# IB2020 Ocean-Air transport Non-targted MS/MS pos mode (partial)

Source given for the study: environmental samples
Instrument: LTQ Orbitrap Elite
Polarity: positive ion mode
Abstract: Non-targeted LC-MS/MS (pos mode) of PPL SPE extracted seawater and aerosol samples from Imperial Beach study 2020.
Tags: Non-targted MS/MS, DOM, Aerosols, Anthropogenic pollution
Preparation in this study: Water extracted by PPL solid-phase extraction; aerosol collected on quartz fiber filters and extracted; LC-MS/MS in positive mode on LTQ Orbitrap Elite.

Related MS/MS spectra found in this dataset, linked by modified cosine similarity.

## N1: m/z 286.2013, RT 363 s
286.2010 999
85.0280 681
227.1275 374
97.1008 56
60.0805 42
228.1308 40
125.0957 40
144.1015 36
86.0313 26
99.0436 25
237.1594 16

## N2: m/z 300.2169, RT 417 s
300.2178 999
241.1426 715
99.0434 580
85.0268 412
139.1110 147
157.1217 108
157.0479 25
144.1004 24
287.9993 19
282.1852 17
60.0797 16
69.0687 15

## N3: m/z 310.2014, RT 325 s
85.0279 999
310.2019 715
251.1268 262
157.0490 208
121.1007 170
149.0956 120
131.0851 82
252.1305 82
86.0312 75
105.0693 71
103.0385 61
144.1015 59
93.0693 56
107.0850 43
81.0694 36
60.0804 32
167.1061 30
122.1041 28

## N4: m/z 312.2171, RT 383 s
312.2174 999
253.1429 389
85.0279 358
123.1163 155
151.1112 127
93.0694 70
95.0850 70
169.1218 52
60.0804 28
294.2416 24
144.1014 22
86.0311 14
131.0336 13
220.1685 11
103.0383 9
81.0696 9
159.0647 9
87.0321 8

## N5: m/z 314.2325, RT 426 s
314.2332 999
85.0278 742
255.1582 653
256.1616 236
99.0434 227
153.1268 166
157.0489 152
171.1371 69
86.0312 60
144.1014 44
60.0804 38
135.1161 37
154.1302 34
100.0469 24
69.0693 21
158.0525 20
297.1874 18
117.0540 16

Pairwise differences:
N5 - N1: 28.0312 (+C2H4)
N5 - N2: 14.0157 (+CH2)
N5 - N3: 4.0312 (+H4)
N4 - N1: 26.0158 (+C2H2)

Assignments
N5: acylcarnitine; CAR 10:1; C17H31NO4; [M+H]+. Double-bond position and branching are not determined.
N1: Ion formula C15H28NO4+; adduct and structure open. Likely class: Fatty Acyls.
N2: Fragments are those of a acylcarnitine. Mass fits CAR 9:1, C16H29NO4, as [M+H]+.
N3: Lipid: CAR 10:3 (C17H27NO4, [M+H]+).
N4: acylcarnitine; CAR 10:2; C17H29NO4; [M+H]+.
